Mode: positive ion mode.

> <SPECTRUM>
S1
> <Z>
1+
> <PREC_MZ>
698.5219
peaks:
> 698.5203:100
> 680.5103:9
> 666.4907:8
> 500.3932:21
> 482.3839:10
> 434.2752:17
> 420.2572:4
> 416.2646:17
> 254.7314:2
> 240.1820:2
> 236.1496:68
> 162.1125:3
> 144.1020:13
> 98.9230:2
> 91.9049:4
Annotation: Formula C39H71NO9 ([M+H]+), rings plus double bonds: 5. No structure assigned. Retention 7.1 min.
Fragment ions: 698.5203 precursor; 680.5103 C39H70NO8+ loss of H2O; 500.3932 C28H54NO6+; 482.3839 C28H52NO5+; 434.2752 C21H40NO8+; 416.2646 C21H38NO7+; 236.1496 C10H22NO5+; 162.1125 C7H16NO3+; 144.1020 C7H14NO2+

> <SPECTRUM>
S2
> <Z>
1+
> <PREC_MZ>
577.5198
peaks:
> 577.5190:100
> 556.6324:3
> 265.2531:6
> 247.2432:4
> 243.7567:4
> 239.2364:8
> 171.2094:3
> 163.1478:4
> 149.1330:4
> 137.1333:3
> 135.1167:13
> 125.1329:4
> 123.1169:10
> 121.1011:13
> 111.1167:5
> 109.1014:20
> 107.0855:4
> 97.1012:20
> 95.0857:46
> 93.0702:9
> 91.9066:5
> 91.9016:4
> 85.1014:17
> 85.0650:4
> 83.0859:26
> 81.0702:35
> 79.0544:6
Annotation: Ion formula C37H69O4+; adduct and structure open. Class: Glycerolipids. Retention 7.1 min.
Fragment ions: 577.5190 precursor; 265.2531 C18H33O+; 247.2432 C18H31+; 239.2364 C16H31O+; 163.1478 C12H19+; 149.1330 C11H17+; 137.1333 C10H17+; 135.1167 C10H15+; 125.1329 C9H17+; 123.1169 C9H15+; 121.1011 C9H13+; 111.1167 C8H15+; 109.1014 C8H13+; 107.0855 C8H11+; 97.1012 C7H13+; 95.0857 C7H11+; 93.0702 C7H9+; 85.1014 C6H13+; 85.0650 C5H9O+; 83.0859 C6H11+; 81.0702 C6H9+; 79.0544 C6H7+

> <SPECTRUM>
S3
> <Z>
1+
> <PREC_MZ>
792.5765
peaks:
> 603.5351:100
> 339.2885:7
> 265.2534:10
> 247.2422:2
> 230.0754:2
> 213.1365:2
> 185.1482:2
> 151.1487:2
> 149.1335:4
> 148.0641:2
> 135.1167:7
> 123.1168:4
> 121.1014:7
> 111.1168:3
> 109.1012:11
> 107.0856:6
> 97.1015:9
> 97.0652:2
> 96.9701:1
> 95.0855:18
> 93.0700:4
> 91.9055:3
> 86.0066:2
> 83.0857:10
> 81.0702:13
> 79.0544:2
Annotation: Level 3: PG 36:2 | C42H79O10P | [M+NH4]+. Retention 7.2 min.
Fragment ions: 603.5351 C39H71O4+; 339.2885 C21H39O3+; 265.2534 C18H33O+; 135.1167 C10H15+; 121.1014 C9H13+; 109.1012 C8H13+; 107.0856 C8H11+; 97.1015 C7H13+; 95.0855 C7H11+; 83.0857 C6H11+; 81.0702 C6H9+

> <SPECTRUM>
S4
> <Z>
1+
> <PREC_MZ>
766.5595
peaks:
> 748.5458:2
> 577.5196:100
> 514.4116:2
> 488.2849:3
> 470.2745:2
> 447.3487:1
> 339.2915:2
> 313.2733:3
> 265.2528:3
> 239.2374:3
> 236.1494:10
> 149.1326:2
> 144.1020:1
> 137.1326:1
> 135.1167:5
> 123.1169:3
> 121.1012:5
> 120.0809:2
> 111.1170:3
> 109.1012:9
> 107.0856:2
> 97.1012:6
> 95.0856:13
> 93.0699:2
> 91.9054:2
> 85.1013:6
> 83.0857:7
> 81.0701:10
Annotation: C40H81NO10P+; most likely C40H77O10P as [M+NH4]+. No structure assigned. Class: Glycerophospholipids. Retention 7.2 min.
Fragment ions: 577.5196 C37H69O4+; 236.1494 C10H22NO5+; 135.1167 C10H15+; 121.1012 C9H13+; 109.1012 C8H13+; 97.1012 C7H13+; 95.0856 C7H11+; 85.1013 C6H13+; 83.0857 C6H11+; 81.0701 C6H9+

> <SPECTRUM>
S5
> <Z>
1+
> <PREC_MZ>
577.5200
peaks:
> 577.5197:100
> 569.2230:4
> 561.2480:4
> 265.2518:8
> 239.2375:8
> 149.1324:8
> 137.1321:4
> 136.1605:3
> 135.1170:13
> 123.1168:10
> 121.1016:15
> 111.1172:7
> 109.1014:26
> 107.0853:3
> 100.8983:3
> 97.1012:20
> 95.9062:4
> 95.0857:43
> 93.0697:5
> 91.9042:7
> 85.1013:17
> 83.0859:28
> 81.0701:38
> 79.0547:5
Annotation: Ion formula C37H69O4+; adduct and structure open. Class: Glycerolipids. Retention 7.2 min.
Fragment ions: 577.5197 precursor; 239.2375 C16H31O+; 149.1324 C11H17+; 137.1321 C10H17+; 135.1170 C10H15+; 123.1168 C9H15+; 121.1016 C9H13+; 111.1172 C8H15+; 109.1014 C8H13+; 107.0853 C8H11+; 97.1012 C7H13+; 95.0857 C7H11+; 93.0697 C7H9+; 85.1013 C6H13+; 83.0859 C6H11+; 81.0701 C6H9+; 79.0547 C6H7+

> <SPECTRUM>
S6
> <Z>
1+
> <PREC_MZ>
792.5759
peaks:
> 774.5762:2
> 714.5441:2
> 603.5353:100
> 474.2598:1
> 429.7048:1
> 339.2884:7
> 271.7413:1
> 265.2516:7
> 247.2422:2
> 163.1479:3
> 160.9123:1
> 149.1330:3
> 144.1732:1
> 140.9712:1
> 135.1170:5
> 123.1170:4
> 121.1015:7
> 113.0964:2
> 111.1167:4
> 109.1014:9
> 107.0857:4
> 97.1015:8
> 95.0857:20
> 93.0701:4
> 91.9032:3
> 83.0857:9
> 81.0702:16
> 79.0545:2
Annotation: [M+NH4]+ of PG 36:2, C42H79O10P (rule-based lipid annotation). Retention 7.2 min.
Fragment ions: 603.5353 C39H71O4+; 339.2884 C21H39O3+; 135.1170 C10H15+; 121.1015 C9H13+; 111.1167 C8H15+; 109.1014 C8H13+; 97.1015 C7H13+; 95.0857 C7H11+; 93.0701 C7H9+; 83.0857 C6H11+; 81.0702 C6H9+

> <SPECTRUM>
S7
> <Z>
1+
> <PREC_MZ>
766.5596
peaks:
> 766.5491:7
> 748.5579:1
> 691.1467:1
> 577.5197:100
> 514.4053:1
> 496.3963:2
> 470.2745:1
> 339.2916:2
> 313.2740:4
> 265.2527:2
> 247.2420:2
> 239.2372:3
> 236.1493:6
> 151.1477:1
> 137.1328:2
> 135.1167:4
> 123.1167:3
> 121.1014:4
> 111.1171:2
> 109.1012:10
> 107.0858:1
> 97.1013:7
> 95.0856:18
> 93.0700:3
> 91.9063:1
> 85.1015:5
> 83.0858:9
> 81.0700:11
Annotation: Lipid: PG 34:1 (C40H77O10P, [M+NH4]+). Sum composition; the individual chains are not resolved. Retention 7.3 min.
Fragment ions: 577.5197 C37H69O4+; 236.1493 C10H22NO5+; 121.1014 C9H13+; 109.1012 C8H13+; 97.1013 C7H13+; 95.0856 C7H11+; 85.1015 C6H13+; 83.0858 C6H11+; 81.0700 C6H9+

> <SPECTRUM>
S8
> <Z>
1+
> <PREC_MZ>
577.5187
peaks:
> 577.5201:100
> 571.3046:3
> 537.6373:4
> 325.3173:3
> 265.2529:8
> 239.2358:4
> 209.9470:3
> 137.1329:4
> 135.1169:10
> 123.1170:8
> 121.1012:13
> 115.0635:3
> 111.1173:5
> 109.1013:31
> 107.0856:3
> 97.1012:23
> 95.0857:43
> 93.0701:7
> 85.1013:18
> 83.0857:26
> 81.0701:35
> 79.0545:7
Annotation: Ion formula C37H69O4+; adduct and structure open. Class: Glycerolipids. Retention 7.3 min.
Fragment ions: 577.5201 precursor; 265.2529 C18H33O+; 137.1329 C10H17+; 135.1169 C10H15+; 123.1170 C9H15+; 121.1012 C9H13+; 111.1173 C8H15+; 109.1013 C8H13+; 107.0856 C8H11+; 97.1012 C7H13+; 95.0857 C7H11+; 93.0701 C7H9+; 85.1013 C6H13+; 83.0857 C6H11+; 81.0701 C6H9+; 79.0545 C6H7+

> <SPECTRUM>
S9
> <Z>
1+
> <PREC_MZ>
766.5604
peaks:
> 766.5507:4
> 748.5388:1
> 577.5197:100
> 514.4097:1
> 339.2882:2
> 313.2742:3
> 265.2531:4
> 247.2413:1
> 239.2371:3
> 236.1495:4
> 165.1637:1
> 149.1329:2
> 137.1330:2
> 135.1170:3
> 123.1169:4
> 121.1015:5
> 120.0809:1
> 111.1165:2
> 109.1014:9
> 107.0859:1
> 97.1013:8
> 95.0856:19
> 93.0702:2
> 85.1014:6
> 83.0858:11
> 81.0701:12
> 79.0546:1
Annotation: phosphatidylglycerol (or its isomer BMP); PG 34:1; C40H77O10P; [M+NH4]+. Retention 7.3 min.
Fragment ions: 577.5197 C37H69O4+; 265.2531 C18H33O+; 236.1495 C10H22NO5+; 121.1015 C9H13+; 109.1014 C8H13+; 97.1013 C7H13+; 95.0856 C7H11+; 85.1014 C6H13+; 83.0858 C6H11+; 81.0701 C6H9+

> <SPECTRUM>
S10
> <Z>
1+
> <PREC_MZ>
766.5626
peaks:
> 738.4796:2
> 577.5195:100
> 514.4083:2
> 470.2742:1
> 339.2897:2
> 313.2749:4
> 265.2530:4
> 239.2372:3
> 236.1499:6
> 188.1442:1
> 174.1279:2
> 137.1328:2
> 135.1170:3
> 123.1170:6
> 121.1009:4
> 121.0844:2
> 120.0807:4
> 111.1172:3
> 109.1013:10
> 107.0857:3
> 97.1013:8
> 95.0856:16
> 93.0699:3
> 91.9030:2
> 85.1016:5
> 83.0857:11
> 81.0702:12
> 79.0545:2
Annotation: Fragments are those of a phosphatidylglycerol (or its isomer BMP). Mass fits PG 34:1, C40H77O10P, as [M+NH4]+. Retention 7.4 min.
Fragment ions: 577.5195 C37H69O4+; 236.1499 C10H22NO5+; 123.1170 C9H15+; 121.1009 C9H13+; 120.0807 C8H10N+; 109.1013 C8H13+; 97.1013 C7H13+; 95.0856 C7H11+; 85.1016 C6H13+; 83.0857 C6H11+; 81.0702 C6H9+

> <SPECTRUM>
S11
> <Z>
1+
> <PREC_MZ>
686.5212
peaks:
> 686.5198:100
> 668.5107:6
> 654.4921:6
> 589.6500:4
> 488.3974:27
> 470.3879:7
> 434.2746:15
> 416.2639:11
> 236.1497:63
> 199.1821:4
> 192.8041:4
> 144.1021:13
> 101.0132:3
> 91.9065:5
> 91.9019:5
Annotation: Best formula C38H71NO9 as [M+H]+; not identified further. Retention 7.4 min.
Fragment ions: 686.5198 precursor; 668.5107 C38H70NO8+ loss of H2O; 654.4921 C37H68NO8+ loss of CH4O; 488.3974 C27H54NO6+; 434.2746 C21H40NO8+; 416.2639 C21H38NO7+; 236.1497 C10H22NO5+; 144.1021 C7H14NO2+

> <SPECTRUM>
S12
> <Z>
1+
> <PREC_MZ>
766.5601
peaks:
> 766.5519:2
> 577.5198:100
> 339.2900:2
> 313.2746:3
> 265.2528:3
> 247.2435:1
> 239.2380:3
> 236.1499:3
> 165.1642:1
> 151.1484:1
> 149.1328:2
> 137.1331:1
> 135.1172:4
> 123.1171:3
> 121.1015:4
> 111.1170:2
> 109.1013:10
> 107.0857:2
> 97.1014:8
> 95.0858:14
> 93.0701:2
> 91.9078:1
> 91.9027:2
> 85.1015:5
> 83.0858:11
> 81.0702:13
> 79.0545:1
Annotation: phosphatidylglycerol (or its isomer BMP); PG 34:1; C40H77O10P; [M+NH4]+. Retention 7.4 min.
Fragment ions: 766.5519 precursor; 577.5198 C37H69O4+; 135.1172 C10H15+; 121.1015 C9H13+; 109.1013 C8H13+; 97.1014 C7H13+; 95.0858 C7H11+; 85.1015 C6H13+; 83.0858 C6H11+; 81.0702 C6H9+

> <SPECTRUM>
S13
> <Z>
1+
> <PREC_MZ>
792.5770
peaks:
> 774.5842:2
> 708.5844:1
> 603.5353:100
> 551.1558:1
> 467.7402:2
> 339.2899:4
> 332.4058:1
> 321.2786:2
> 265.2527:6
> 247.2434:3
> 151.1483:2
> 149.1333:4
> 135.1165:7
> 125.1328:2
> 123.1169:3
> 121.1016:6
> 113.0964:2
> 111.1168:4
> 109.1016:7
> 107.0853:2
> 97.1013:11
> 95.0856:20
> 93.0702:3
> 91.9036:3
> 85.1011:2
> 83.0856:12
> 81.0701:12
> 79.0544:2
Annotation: Fragments are those of a phosphatidylglycerol (or its isomer BMP). Mass fits PG 36:2, C42H79O10P, as [M+NH4]+. Retention 7.4 min.
Fragment ions: 603.5353 C39H71O4+; 339.2899 C21H39O3+; 265.2527 C18H33O+; 149.1333 C11H17+; 135.1165 C10H15+; 121.1016 C9H13+; 111.1168 C8H15+; 109.1016 C8H13+; 97.1013 C7H13+; 95.0856 C7H11+; 83.0856 C6H11+; 81.0701 C6H9+

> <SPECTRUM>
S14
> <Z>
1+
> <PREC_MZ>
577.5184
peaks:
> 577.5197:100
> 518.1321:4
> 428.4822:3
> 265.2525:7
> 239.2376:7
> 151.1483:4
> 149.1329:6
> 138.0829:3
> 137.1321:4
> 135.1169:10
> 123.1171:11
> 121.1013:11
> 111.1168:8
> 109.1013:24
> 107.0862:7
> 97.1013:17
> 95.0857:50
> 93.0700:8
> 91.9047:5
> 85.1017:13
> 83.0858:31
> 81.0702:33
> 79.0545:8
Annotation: Ion formula C37H69O4+; adduct and structure open. Class: Glycerolipids. Retention 7.4 min.
Fragment ions: 577.5197 precursor; 265.2525 C18H33O+; 239.2376 C16H31O+; 151.1483 C11H19+; 149.1329 C11H17+; 137.1321 C10H17+; 135.1169 C10H15+; 123.1171 C9H15+; 121.1013 C9H13+; 111.1168 C8H15+; 109.1013 C8H13+; 107.0862 C8H11+; 97.1013 C7H13+; 95.0857 C7H11+; 93.0700 C7H9+; 85.1017 C6H13+; 83.0858 C6H11+; 81.0702 C6H9+; 79.0545 C6H7+

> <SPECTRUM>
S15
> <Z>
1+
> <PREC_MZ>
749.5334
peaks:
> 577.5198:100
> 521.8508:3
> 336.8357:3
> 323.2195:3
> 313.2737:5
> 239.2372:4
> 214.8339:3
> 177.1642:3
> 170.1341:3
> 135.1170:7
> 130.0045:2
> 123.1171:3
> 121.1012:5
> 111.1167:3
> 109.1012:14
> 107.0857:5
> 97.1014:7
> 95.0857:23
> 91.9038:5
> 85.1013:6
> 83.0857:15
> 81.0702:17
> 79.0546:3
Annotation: C40H78O10P+; most likely C40H77O10P as [M+H]+. No structure assigned. Class: Glycerophospholipids. Retention 7.5 min.
Fragment ions: 577.5198 C37H69O4+; 313.2737 C19H37O3+; 239.2372 C16H31O+; 135.1170 C10H15+; 121.1012 C9H13+; 109.1012 C8H13+; 107.0857 C8H11+; 97.1014 C7H13+; 95.0857 C7H11+; 85.1013 C6H13+; 83.0857 C6H11+; 81.0702 C6H9+

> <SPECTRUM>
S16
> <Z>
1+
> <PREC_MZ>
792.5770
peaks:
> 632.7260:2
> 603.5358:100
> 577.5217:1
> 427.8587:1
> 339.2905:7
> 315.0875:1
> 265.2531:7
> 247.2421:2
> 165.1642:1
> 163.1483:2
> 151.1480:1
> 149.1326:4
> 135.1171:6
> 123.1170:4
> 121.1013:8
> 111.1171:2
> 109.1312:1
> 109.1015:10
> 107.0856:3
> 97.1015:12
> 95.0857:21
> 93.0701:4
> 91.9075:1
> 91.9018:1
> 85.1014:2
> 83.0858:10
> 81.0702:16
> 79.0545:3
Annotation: Level 3: PG 36:2 | C42H79O10P | [M+NH4]+. Retention 7.5 min.
Fragment ions: 603.5358 C39H71O4+; 339.2905 C21H39O3+; 265.2531 C18H33O+; 135.1171 C10H15+; 123.1170 C9H15+; 121.1013 C9H13+; 109.1015 C8H13+; 97.1015 C7H13+; 95.0857 C7H11+; 83.0858 C6H11+; 81.0702 C6H9+

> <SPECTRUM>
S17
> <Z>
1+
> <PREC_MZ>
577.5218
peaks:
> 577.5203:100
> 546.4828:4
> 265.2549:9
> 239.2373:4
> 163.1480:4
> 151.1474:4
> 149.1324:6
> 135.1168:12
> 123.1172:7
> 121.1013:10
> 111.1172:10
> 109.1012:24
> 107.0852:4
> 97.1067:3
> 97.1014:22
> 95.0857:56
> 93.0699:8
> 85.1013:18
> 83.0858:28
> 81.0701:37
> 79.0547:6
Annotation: Ion formula C37H69O4+; adduct and structure open. Class: Glycerolipids. Retention 7.5 min.
Fragment ions: 577.5203 precursor; 239.2373 C16H31O+; 163.1480 C12H19+; 151.1474 C11H19+; 149.1324 C11H17+; 135.1168 C10H15+; 123.1172 C9H15+; 121.1013 C9H13+; 111.1172 C8H15+; 109.1012 C8H13+; 107.0852 C8H11+; 97.1014 C7H13+; 95.0857 C7H11+; 93.0699 C7H9+; 85.1013 C6H13+; 83.0858 C6H11+; 81.0701 C6H9+; 79.0547 C6H7+

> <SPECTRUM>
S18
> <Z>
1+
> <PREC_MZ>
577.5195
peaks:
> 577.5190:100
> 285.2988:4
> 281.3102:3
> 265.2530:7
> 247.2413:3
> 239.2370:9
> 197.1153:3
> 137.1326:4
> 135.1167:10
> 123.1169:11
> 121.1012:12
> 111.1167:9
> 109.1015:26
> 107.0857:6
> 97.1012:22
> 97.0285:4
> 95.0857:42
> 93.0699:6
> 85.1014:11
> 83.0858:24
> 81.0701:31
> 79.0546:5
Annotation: Ion formula C37H69O4+; adduct and structure open. Class: Glycerolipids. Retention 7.5 min.
Fragment ions: 577.5190 precursor; 265.2530 C18H33O+; 247.2413 C18H31+; 239.2370 C16H31O+; 137.1326 C10H17+; 135.1167 C10H15+; 123.1169 C9H15+; 121.1012 C9H13+; 111.1167 C8H15+; 109.1015 C8H13+; 107.0857 C8H11+; 97.1012 C7H13+; 97.0285 C5H5O2+; 95.0857 C7H11+; 93.0699 C7H9+; 85.1014 C6H13+; 83.0858 C6H11+; 81.0701 C6H9+; 79.0546 C6H7+

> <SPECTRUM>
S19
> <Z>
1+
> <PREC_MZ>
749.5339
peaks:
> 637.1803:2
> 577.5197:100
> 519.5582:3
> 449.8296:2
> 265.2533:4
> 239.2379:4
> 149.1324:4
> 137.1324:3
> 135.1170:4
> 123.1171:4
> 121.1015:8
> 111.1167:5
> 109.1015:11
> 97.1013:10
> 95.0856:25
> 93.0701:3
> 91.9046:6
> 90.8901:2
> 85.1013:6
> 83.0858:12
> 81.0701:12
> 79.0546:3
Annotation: C40H78O10P+; most likely C40H77O10P as [M+H]+. No structure assigned. Class: Glycerophospholipids. Retention 7.6 min.
Fragment ions: 577.5197 C37H69O4+; 265.2533 C18H33O+; 121.1015 C9H13+; 111.1167 C8H15+; 109.1015 C8H13+; 97.1013 C7H13+; 95.0856 C7H11+; 85.1013 C6H13+; 83.0858 C6H11+; 81.0701 C6H9+

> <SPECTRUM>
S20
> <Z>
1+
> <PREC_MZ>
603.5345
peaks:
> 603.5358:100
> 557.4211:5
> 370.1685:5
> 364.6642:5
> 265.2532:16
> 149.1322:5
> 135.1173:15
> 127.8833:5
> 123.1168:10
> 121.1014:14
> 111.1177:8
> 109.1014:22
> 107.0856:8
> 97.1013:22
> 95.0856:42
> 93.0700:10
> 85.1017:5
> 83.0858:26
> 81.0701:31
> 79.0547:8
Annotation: Ion formula C39H71O4+; adduct and structure open. Class: Glycerolipids. Retention 7.6 min.
Fragment ions: 603.5358 precursor; 265.2532 C18H33O+; 149.1322 C11H17+; 135.1173 C10H15+; 123.1168 C9H15+; 121.1014 C9H13+; 111.1177 C8H15+; 109.1014 C8H13+; 107.0856 C8H11+; 97.1013 C7H13+; 95.0856 C7H11+; 93.0700 C7H9+; 85.1017 C6H13+; 83.0858 C6H11+; 81.0701 C6H9+; 79.0547 C6H7+

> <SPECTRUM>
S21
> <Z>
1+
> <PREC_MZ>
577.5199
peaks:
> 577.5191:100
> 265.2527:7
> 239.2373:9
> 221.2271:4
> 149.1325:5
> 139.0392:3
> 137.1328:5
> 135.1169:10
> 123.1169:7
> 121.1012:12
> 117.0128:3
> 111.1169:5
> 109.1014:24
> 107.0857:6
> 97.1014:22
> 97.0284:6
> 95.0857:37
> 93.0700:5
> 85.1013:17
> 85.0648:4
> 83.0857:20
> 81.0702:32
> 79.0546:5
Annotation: Ion formula C37H69O4+; adduct and structure open. Class: Glycerolipids. Retention 7.6 min.
Fragment ions: 577.5191 precursor; 265.2527 C18H33O+; 239.2373 C16H31O+; 221.2271 C16H29+; 149.1325 C11H17+; 139.0392 C7H7O3+; 137.1328 C10H17+; 135.1169 C10H15+; 123.1169 C9H15+; 121.1012 C9H13+; 111.1169 C8H15+; 109.1014 C8H13+; 107.0857 C8H11+; 97.1014 C7H13+; 97.0284 C5H5O2+; 95.0857 C7H11+; 93.0700 C7H9+; 85.1013 C6H13+; 85.0648 C5H9O+; 83.0857 C6H11+; 81.0702 C6H9+; 79.0546 C6H7+

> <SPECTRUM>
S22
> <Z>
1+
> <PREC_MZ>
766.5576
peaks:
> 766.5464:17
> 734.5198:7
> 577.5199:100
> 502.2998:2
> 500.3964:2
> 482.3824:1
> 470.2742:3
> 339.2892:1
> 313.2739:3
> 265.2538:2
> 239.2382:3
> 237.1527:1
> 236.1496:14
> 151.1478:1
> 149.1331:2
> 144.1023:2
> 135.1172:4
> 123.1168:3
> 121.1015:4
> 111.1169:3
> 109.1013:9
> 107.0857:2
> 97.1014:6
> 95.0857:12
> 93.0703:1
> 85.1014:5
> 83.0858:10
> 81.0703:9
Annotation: Lipid: PG 34:1 (C40H77O10P, [M+NH4]+). Retention 7.7 min.
Fragment ions: 577.5199 C37H69O4+; 236.1496 C10H22NO5+; 109.1013 C8H13+; 97.1014 C7H13+; 95.0857 C7H11+; 85.1014 C6H13+; 83.0858 C6H11+; 81.0703 C6H9+

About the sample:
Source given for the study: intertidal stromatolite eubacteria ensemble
Instrument: Q Exactive
Study design: Stromatolite samples from an intertidal pool were profiled by LC-MS/MS for natural products. Four subsamples (flags) were extracted, and one bulk extract was separated into C18 flash chromatography fractions.
Preparation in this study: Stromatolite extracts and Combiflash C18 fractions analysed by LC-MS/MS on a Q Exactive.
Setting: intertidal pool
Title: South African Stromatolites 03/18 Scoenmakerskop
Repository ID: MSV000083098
